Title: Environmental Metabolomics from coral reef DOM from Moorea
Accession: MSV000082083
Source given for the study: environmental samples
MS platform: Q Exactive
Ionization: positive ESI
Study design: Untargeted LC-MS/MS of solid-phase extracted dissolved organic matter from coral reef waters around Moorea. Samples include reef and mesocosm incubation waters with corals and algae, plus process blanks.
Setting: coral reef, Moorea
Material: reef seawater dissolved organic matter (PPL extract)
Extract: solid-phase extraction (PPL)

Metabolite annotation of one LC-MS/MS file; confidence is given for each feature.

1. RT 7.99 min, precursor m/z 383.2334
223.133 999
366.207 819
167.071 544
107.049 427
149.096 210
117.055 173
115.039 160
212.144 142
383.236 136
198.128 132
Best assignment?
Ion C23H31N2O3+, likely [M+H]+ of C23H30N2O3; structure open. (p = 0.79).
Peak assignments: 107.049 C7H7O+; 115.039 C5H7O3+; 117.055 C5H9O3+; 149.096 C10H13O+; 167.071 C9H11O3+; 198.128 C14H16N+; 212.144 C15H18N+; 223.133 C13H19O3+; 366.207 C23H28NO3+ loss of NH3; 383.236 C23H31N2O3+ precursor

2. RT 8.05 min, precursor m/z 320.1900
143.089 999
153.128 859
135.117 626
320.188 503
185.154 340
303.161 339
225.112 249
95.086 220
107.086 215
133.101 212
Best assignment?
The ion is C15H30NO4S+. (p = 0.91).
Peak assignments: 95.086 C7H11+; 107.086 C8H11+; 133.101 C10H13+; 135.117 C10H15+; 143.089 C8H15S+; 153.128 C10H17O+; 185.154 C11H21O2+; 320.188 C15H30NO4S+ precursor

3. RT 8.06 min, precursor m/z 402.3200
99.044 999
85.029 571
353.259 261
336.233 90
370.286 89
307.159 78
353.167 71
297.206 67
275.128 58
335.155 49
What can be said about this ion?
The ion is C22H44NO5+. (p = 0.97).
Peak assignments: 85.029 C4H5O2+; 99.044 C5H7O2+

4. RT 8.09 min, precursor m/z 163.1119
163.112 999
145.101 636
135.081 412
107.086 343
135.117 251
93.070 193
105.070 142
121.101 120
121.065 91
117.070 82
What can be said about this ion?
The ion is C11H15O+. (p = 1.00).
Peak assignments: 93.070 C7H9+ loss of C4H6O; 105.070 C8H9+ loss of C3H6O; 107.086 C8H11+ loss of C3H4O; 117.070 C9H9+ loss of C2H6O; 121.065 C8H9O+ loss of C3H6; 121.101 C9H13+ loss of C2H2O; 135.081 C9H11O+ loss of C2H4; 135.117 C10H15+ loss of CO; 145.101 C11H13+ loss of H2O; 163.112 C11H15O+ precursor

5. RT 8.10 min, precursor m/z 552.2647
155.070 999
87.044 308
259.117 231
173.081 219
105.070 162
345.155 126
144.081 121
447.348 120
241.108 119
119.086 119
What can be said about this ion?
Ion C24H42NO13+, likely [M+NH4]+ of C24H38O13; structure open. (p = 0.95).
Peak assignments: 87.044 C4H7O2+; 105.070 C8H9+; 119.086 C9H11+; 155.070 C8H11O3+; 173.081 C8H13O4+; 241.108 C12H17O5+; 259.117 C12H19O6+; 345.155 C16H25O8+
Ranked candidates for C24H38O13 [M+NH4]+: CC(O)CC(=O)OC(C)CC(=O)OC(C)CC(=O)OC(C)CC(=O)OC(C)CC(=O)OC(C)CC(=O)O 0.50; not listed 0.50

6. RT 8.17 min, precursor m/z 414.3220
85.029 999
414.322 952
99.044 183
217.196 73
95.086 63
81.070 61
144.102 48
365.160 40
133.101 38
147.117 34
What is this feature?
Lipid: CAR 16:1;O (C23H43NO5, [M+H]+).
Peak assignments: 81.070 C6H9+; 85.029 C4H5O2+; 95.086 C7H11+; 99.044 C5H7O2+; 144.102 C7H14NO2+; 217.196 C16H25+; 414.322 C23H44NO5+ precursor

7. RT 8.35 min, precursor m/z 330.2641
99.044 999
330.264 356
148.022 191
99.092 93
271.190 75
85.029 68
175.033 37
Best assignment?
The ion is C18H36NO4+. (p = 0.98).
Peak assignments: 85.029 C4H5O2+; 99.044 C5H7O2+; 271.190 C15H27O4+ loss of C3H9N; 330.264 C18H36NO4+ precursor

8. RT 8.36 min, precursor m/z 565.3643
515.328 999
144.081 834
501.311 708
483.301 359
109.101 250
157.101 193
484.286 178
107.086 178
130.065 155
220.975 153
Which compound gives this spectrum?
The ion is C34H49N2O5+. (p = 0.95).
Peak assignments: 107.086 C8H11+; 109.101 C8H13+; 130.065 C9H8N+; 144.081 C10H10N+; 157.101 C12H13+; 483.301 C32H39N2O2+ loss of C2H10O3; 484.286 C32H38NO3+ loss of C2H11NO2; 501.311 C32H41N2O3+ loss of C2H8O2; 515.328 C33H43N2O3+ loss of CH6O2

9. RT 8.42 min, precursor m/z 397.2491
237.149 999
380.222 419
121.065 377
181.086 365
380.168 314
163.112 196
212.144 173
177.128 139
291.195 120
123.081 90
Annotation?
The ion is C24H33N2O3+. (p = 0.97).
Peak assignments: 121.065 C8H9O+; 123.081 C8H11O+; 163.112 C11H15O+; 177.128 C12H17O+; 181.086 C10H13O3+; 212.144 C15H18N+; 237.149 C14H21O3+; 291.195 C18H27O3+; 380.222 C24H30NO3+ loss of NH3

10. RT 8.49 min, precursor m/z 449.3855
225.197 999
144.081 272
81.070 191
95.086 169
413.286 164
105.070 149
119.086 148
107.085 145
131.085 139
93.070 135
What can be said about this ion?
The ion is C26H49N4O2+. (p = 0.93).
Peak assignments: 81.070 C6H9+; 93.070 C7H9+; 95.086 C7H11+; 105.070 C8H9+; 107.085 C8H11+; 119.086 C9H11+; 131.085 C10H11+; 144.081 C10H10N+; 225.197 C13H25N2O+

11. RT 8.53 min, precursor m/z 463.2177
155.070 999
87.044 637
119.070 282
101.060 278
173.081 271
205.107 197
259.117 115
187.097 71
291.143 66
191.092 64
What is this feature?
The ion is C21H35O11+. (p = 0.99).
Peak assignments: 87.044 C4H7O2+; 101.060 C5H9O2+; 119.070 C5H11O3+; 155.070 C8H11O3+; 173.081 C8H13O4+; 187.097 C9H15O4+; 191.092 C8H15O5+; 205.107 C9H17O5+; 259.117 C12H19O6+; 291.143 C13H23O7+

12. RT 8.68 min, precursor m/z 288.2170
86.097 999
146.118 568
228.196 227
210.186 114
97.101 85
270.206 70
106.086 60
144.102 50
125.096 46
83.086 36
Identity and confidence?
The ion is C15H30NO4+. Class: Carboxylic acids and derivatives. (p = 1.00).
Peak assignments: 86.097 C5H12N+; 97.101 C7H13+; 106.086 C4H12NO2+; 125.096 C8H13O+; 144.102 C7H14NO2+; 146.118 C7H16NO2+; 210.186 C13H24NO+ loss of C2H6O3; 228.196 C13H26NO2+ loss of C2H4O2

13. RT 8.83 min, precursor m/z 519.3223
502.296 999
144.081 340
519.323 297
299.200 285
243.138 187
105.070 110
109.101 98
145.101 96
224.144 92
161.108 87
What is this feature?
Tentative composition C32H43N2O4+. (p = 0.84).
Peak assignments: 105.070 C8H9+; 109.101 C8H13+; 144.081 C10H10N+; 145.101 C11H13+; 161.108 C10H13N2+; 224.144 C16H18N+; 243.138 C16H19O2+; 299.200 C20H27O2+; 502.296 C32H40NO4+ loss of NH3; 519.323 C32H43N2O4+ precursor

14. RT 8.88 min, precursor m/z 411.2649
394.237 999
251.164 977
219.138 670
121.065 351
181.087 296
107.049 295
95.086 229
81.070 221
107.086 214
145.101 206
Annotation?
Tentative composition C25H35N2O3+. (p = 0.72).
Peak assignments: 81.070 C6H9+; 95.086 C7H11+; 107.049 C7H7O+; 107.086 C8H11+; 121.065 C8H9O+; 145.101 C11H13+; 181.087 C10H13O3+; 219.138 C14H19O2+; 251.164 C15H23O3+; 394.237 C25H32NO3+ loss of NH3

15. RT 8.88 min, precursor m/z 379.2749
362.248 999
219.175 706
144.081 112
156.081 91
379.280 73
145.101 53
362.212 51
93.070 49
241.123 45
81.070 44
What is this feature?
Ion C25H35N2O+, likely [M+H]+ of C25H34N2O; structure open. (p = 0.82).
Peak assignments: 81.070 C6H9+; 93.070 C7H9+; 144.081 C10H10N+; 145.101 C11H13+; 156.081 C11H10N+; 219.175 C15H23O+; 362.248 C25H32NO+ loss of NH3

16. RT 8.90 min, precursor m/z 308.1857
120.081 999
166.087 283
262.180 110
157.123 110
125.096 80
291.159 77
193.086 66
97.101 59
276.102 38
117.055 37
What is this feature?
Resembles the [M+H]+ spectrum of FA 8:1 amide of phenylalanine (m/z 290.1751); the precursor differs by +H2O. 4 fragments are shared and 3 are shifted. Ion formula C17H26NO4+. The scaffold is a hypothesis.
Peak assignments: 97.101 C7H13+; 120.081 C8H10N+; 125.096 C8H13O+; 166.087 C9H12NO2+; 262.180 C16H24NO2+ loss of CH2O2

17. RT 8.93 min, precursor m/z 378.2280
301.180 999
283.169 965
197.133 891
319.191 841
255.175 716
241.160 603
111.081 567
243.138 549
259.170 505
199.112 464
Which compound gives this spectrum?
The ion is C21H32NO5+. (p = 1.00).
Peak assignments: 111.081 C7H11O+; 197.133 C15H17+; 199.112 C14H15O+; 243.138 C16H19O2+; 255.175 C18H23O+; 259.170 C17H23O2+; 283.169 C19H23O2+ loss of C2H9NO3; 301.180 C19H25O3+ loss of C2H7NO2; 319.191 C19H27O4+ loss of C2H5NO

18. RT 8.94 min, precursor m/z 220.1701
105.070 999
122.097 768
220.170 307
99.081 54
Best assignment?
Ion C14H22NO+, likely [M+H]+ of C14H21NO; structure open. Class: Fatty Acyls. (p = 1.00).
Peak assignments: 99.081 C6H11O+; 105.070 C8H9+; 122.097 C8H12N+ loss of C6H10O; 220.170 C14H22NO+ precursor
Ranked candidates for C14H21NO [M+H]+: 3-methyl-N-(2-phenylethyl)pentanamide, CCC(C)CC(=O)NCCc1ccccc1 0.13; Phenylethylamide 219.2, CCCCCC(=O)NCCc1ccccc1 0.09; not listed 0.78

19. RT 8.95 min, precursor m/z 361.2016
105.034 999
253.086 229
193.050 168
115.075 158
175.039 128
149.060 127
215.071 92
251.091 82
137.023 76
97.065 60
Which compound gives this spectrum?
Tentative composition C21H29O5+. (p = 0.89).
Peak assignments: 97.065 C6H9O+; 105.034 C7H5O+; 115.075 C6H11O2+; 137.023 C7H5O3+; 149.060 C9H9O2+; 175.039 C10H7O3+; 193.050 C10H9O4+; 215.071 C13H11O3+; 251.091 C13H15O5+

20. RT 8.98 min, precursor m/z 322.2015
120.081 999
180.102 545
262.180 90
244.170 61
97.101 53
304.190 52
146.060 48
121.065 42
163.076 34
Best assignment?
Level 3: related to the [M+H]+ ion of 3-hydroxypentanoyl phenylalanine, CCC(O)CC(=O)NC(Cc1ccccc1)C(=O)O, with +C4H8 (+56.0626 Da). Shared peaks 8, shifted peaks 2. Ion C18H28NO4+, neutral C18H27NO4. The scaffold is a hypothesis.
Peak assignments: 120.081 C8H10N+; 121.065 C8H9O+; 146.060 C9H8NO+; 163.076 C10H11O2+; 180.102 C10H14NO2+; 244.170 C16H22NO+ loss of C2H6O3; 262.180 C16H24NO2+ loss of C2H4O2

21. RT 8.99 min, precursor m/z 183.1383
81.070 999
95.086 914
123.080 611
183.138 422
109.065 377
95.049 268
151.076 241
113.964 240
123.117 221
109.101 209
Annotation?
The ion is C11H19O2+. (p = 1.00).
Peak assignments: 81.070 C6H9+; 95.049 C6H7O+ loss of C5H12O; 95.086 C7H11+ loss of C4H8O2; 109.065 C7H9O+ loss of C4H10O; 109.101 C8H13+ loss of C3H6O2; 123.080 C8H11O+ loss of C3H8O; 123.117 C9H15+ loss of C2H4O2; 183.138 C11H19O2+ precursor

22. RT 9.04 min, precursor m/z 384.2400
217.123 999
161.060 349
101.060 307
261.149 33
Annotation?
Unassigned.

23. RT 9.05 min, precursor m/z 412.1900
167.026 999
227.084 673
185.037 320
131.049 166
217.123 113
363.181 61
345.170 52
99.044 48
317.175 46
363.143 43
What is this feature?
Ion C21H31ClNO5+, likely [M+NH4]+ of C21H27ClO5; structure open. (p = 0.93).
Peak assignments: 99.044 C5H7O2+; 131.049 C9H7O+; 167.026 C9H8ClO+; 185.037 C9H10ClO2+; 217.123 C14H17O2+; 227.084 C12H16ClO2+; 317.175 C19H25O4+ loss of C2H6ClNO
Ranked candidates for C21H27ClO5 [M+NH4]+: CC(C)(c1ccc(OCC(O)CO)cc1)c1ccc(OCC(O)CCl)cc1 0.21; not listed 0.79

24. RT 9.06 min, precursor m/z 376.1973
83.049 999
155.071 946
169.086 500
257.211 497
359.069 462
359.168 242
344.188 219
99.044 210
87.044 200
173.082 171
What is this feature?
Ion C17H30NO8+, likely [M+NH4]+ of C17H26O8; structure open. (p = 0.94).
Peak assignments: 83.049 C5H7O+; 87.044 C4H7O2+; 99.044 C5H7O2+; 155.071 C8H11O3+; 169.086 C9H13O3+; 173.082 C8H13O4+; 257.211 C15H29O3+
Ranked candidates for C17H26O8 [M+NH4]+: CC1CCC(=O)OC(C)CC(=O)OC(C)CC(=O)OC(C)CC(=O)O1 (in silico) 0.13; not listed 0.87

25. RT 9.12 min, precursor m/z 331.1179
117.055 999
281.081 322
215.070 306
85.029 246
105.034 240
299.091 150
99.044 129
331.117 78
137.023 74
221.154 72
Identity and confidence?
Ion C18H19O6+, likely [M+H]+ of C18H18O6; structure open. Class: Benzene and substituted derivatives. (p = 0.98).
Peak assignments: 85.029 C4H5O2+; 99.044 C5H7O2+; 105.034 C7H5O+; 117.055 C5H9O3+; 137.023 C7H5O3+; 215.070 C13H11O3+; 281.081 C17H13O4+ loss of CH6O2; 299.091 C17H15O5+ loss of CH4O; 331.117 C18H19O6+ precursor

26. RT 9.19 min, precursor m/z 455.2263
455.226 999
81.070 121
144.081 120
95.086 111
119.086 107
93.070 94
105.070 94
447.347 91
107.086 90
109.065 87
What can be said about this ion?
Ion C21H36NaO9+, likely [M+Na]+ of C21H36O9; structure open. This ion alone may not settle the call. (p = 0.93).
Peak assignments: 81.070 C6H9+; 93.070 C7H9+; 95.086 C7H11+; 105.070 C8H9+; 107.086 C8H11+; 109.065 C7H9O+; 119.086 C9H11+; 455.226 C21H36NaO9+ precursor

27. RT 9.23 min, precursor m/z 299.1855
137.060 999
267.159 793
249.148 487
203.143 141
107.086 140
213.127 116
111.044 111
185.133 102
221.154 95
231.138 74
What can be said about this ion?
The ion is C16H27O5+. (p = 1.00).
Peak assignments: 107.086 C8H11+; 111.044 C6H7O2+; 137.060 C8H9O2+; 185.133 C14H17+; 203.143 C14H19O+ loss of C2H8O4; 213.127 C15H17O+ loss of CH10O4; 221.154 C14H21O2+ loss of C2H6O3; 231.138 C15H19O2+ loss of CH8O3; 249.148 C15H21O3+ loss of CH6O2; 267.159 C15H23O4+ loss of CH4O

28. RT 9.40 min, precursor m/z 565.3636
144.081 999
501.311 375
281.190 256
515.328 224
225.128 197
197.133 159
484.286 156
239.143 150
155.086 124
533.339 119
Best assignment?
The ion is C34H49N2O5+. (p = 0.95).
Peak assignments: 144.081 C10H10N+; 155.086 C12H11+; 197.133 C15H17+; 225.128 C16H17O+; 239.143 C17H19O+; 281.190 C20H25O+; 484.286 C32H38NO3+ loss of C2H11NO2; 501.311 C32H41N2O3+ loss of C2H8O2; 515.328 C33H43N2O3+ loss of CH6O2; 533.339 C33H45N2O4+ loss of CH4O

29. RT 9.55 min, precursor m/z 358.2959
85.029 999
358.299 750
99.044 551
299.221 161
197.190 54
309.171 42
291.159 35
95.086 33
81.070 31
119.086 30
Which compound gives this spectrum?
[M+H]+ of CAR 13:0, C20H39NO4 (rule-based lipid annotation).
Peak assignments: 85.029 C4H5O2+; 99.044 C5H7O2+; 197.190 C13H25O+; 299.221 C17H31O4+ loss of C3H9N; 358.299 C20H40NO4+ precursor

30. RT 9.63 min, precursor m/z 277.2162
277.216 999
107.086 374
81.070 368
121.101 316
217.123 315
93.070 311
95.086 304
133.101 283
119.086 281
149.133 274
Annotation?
The ion is C18H29O2+. (p = 1.00).
Peak assignments: 81.070 C6H9+; 93.070 C7H9+; 95.086 C7H11+; 107.086 C8H11+; 119.086 C9H11+; 121.101 C9H13+; 133.101 C10H13+; 149.133 C11H17+; 277.216 C18H29O2+ precursor
